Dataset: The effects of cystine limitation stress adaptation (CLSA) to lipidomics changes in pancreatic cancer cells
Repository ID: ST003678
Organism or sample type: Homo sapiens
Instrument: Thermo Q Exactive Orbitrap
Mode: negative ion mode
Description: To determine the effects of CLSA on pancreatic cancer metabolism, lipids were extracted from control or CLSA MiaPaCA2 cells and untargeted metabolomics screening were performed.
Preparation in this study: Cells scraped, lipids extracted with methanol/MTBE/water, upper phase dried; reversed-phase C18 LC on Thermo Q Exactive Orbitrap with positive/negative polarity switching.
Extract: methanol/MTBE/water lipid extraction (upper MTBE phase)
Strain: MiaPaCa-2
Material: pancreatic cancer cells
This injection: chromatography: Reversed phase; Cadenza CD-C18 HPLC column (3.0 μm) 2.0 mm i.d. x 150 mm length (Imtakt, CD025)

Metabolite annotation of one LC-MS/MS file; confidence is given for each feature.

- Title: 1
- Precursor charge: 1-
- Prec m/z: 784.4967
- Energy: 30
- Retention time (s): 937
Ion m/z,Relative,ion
61.9882,9237,
87.1042,1550,
140.0127,1866,C2H7NO4P-
178.1413,1474,
277.2176,6699,C18H29O2-
297.6893,1658,
301.2186,2269,C20H29O2-
303.2332,9999,C20H31O2-
305.2485,1844,C20H33O2-
327.2331,1814,C22H31O2-
382.1262,1794,
399.1813,2069,
530.7687,1720,
763.1296,1826,
Annotation: Fragments are those of a phosphatidylethanolamine. Mass fits PE 40:9, C45H72NO8P, as [M-H]-. Only the total of carbons and double bonds is known.

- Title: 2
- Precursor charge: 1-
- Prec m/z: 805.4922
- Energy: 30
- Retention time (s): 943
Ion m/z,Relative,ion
78.9593,704,O3P-
123.0628,403,
152.9966,2973,C3H6O5P-
223.0016,1705,C6H8O7P-
225.1863,3449,C14H25O2-
241.0123,7006,C6H10O8P-
253.2174,9999,C16H29O2-
259.0222,402,C6H12O9P-
281.2488,4775,C18H33O2-
297.0385,556,C9H14O9P-
335.2095,393,
340.8171,375,
389.2101,1407,C19H34O6P-
417.2416,608,C21H38O6P-
551.2635,821,C25H44O11P-
588.5329,398,
622.6268,393,
805.4869,518,precursor
Annotation: [M-H]- of PI 32:2, C41H75O13P (rule-based lipid annotation).

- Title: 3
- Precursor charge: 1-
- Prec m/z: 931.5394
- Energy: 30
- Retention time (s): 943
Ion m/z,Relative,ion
78.9594,1152,O3P-
152.9966,3393,C3H6O5P-
186.2411,602,
191.1426,521,
223.0018,3025,C6H8O7P-
241.0123,9999,C6H10O8P-
274.9023,578,
285.2580,1111,C21H33-
303.2331,8232,C20H31O2-
328.8592,592,
329.2488,8896,C22H33O2-
430.4513,641,
465.2429,1005,
627.2952,1046,C31H48O11P-
658.6168,695,
879.6456,637,
Annotation: Level 3: PI 20:4_22:5 | C51H81O13P | [M-H]-.

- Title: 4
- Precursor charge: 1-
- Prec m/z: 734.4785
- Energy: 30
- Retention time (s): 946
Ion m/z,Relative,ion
56.0251,494,
78.9595,518,O3P-
97.9549,536,
115.0865,506,
115.9214,619,
227.2024,834,C14H27O2-
239.2020,865,C15H27O2-
253.2174,9999,C16H29O2-
257.2275,2386,C19H29-
301.2170,6279,C20H29O2-
308.3271,470,
517.4806,537,C38H61-
537.6727,529,
569.2737,548,
584.3809,640,
613.1699,527,
646.9307,630,
685.1852,511,
Annotation: Ion C41H69NO8P-, likely [M-H]- of C41H70NO8P; structure open. Likely class: Glycerophospholipids. Confidence 0.95.

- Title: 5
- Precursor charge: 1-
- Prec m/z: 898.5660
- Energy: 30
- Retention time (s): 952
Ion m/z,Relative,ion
70.9495,235,
127.9399,234,
168.0437,1152,C4H11NO4P-
177.1125,269,
205.1967,428,C15H25-
224.0698,329,
258.2091,284,
259.2430,1224,C19H31-
283.2433,1037,C21H31-
303.2332,9999,C20H31O2-
310.3391,286,
311.7614,257,
327.2326,1997,C22H31O2-
552.3126,270,
575.6509,355,
812.7528,277,
Annotation: Ion C51H81NO10P-, likely [M+HCOO]- of C50H80NO8P; structure open. Likely class: Glycerophospholipids. Confidence 0.94.

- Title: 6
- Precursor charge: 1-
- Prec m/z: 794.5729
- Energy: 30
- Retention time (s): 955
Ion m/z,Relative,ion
61.9881,526,
169.1886,487,
191.1076,432,C12H15O2-
227.9008,536,
281.8738,512,
303.2332,9999,C20H31O2-
344.2610,493,C22H34NO2-
422.4593,573,
480.7892,500,
508.3414,814,C25H51NO7P-
607.0442,479,
623.2206,601,
624.4816,575,
655.6967,502,
Annotation: [M-H]- of PE 40:4, C45H82NO8P. Confidence 0.98.

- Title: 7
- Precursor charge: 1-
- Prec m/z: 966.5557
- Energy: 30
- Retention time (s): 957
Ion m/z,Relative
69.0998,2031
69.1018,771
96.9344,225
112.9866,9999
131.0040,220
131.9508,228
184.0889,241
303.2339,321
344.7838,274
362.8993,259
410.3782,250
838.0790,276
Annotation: No annotation.

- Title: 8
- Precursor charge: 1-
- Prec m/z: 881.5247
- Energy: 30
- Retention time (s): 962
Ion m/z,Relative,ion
78.9593,2035,O3P-
96.9707,359,
152.9966,2651,C3H6O5P-
223.0016,2302,C6H8O7P-
241.0121,8349,C6H10O8P-
253.2165,268,
259.0222,690,C6H12O9P-
259.2424,803,C19H31-
279.2330,9999,C18H31O2-
280.2367,241,
297.0377,948,C9H14O9P-
303.2332,7753,C20H31O2-
304.2359,389,
415.2256,2189,C21H36O6P-
577.2789,942,C27H46O11P-
625.2446,239,
816.6926,222,
881.5217,467,precursor
Annotation: Ion C47H78O13P-, likely [M-H]- of C47H79O13P; structure open. Likely class: Glycerophospholipids. Confidence 0.98.

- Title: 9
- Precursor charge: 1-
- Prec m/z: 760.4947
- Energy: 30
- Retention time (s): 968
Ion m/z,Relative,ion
59.8976,804,
91.0764,812,C4H11O2-
100.1141,1021,C6H14N-
140.0125,1153,C2H7NO4P-
168.0437,1839,C4H11NO4P-
239.2019,2131,C15H27O2-
246.7319,903,
251.0909,897,
253.2175,2085,C16H29O2-
256.7375,913,
265.2166,1581,C17H29O2-
277.2179,7470,C18H29O2-
279.2333,9999,C18H31O2-
281.2486,1525,C18H33O2-
290.0084,871,
301.2173,6723,C20H29O2-
303.2326,7289,C20H31O2-
398.8091,987,
Annotation: Level 3: PE 38:7 | C43H72NO8P | [M-H]-.

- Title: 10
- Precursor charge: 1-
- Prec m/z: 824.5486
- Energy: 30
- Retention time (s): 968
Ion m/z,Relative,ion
68.9213,1732,
102.0879,147,
168.0440,206,
173.1217,141,
217.9277,161,
224.0699,225,
227.2016,232,
253.2177,1691,C16H29O2-
277.2173,4504,C18H29O2-
279.2330,9999,C18H31O2-
280.2365,693,
303.2325,340,
587.8638,190,
Annotation: Ion C45H79NO10P-, likely [M+HCOO]- of C44H78NO8P; structure open. Likely class: Glycerophospholipids. Confidence 0.96.

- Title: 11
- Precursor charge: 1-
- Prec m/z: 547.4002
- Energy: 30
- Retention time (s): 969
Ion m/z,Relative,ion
99.0826,321,
101.0619,304,
112.9867,423,
127.0776,1256,C7H11O2-
151.0774,540,C9H11O2-
183.1399,585,C11H19O2-
203.1084,9999,C13H15O2-
231.1032,2248,C14H15O3-
232.1105,2129,C14H16O3-•
235.1707,660,C15H23O2-
245.1911,1136,C17H25O-
247.0982,432,C14H15O4-
261.1492,620,C16H21O3-
261.1859,441,C17H25O2-
289.1804,2629,C18H25O3-
333.1712,437,C19H25O5-
403.3219,732,C26H43O3-
475.3796,404,C30H51O4- (loss of C3H4O2)
Annotation: Tentative composition C33H55O6-. Confidence 0.61.

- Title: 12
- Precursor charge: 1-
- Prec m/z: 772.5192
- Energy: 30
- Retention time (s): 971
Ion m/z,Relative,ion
57.9097,608,
73.9949,607,
145.9669,569,
176.0540,557,
189.9014,562,
227.2021,735,C14H27O2-
250.9090,594,
251.2018,9999,C16H27O2-
253.2173,7065,C16H29O2-
255.2330,1343,C16H31O2-
277.2171,2529,C18H29O2-
309.2107,642,
320.2319,606,
365.2415,699,
491.1852,653,
542.0243,770,
675.1977,702,
Annotation: Ion C41H75NO10P-, likely [M+HCOO]- of C40H74NO8P; structure open. Confidence 0.93.
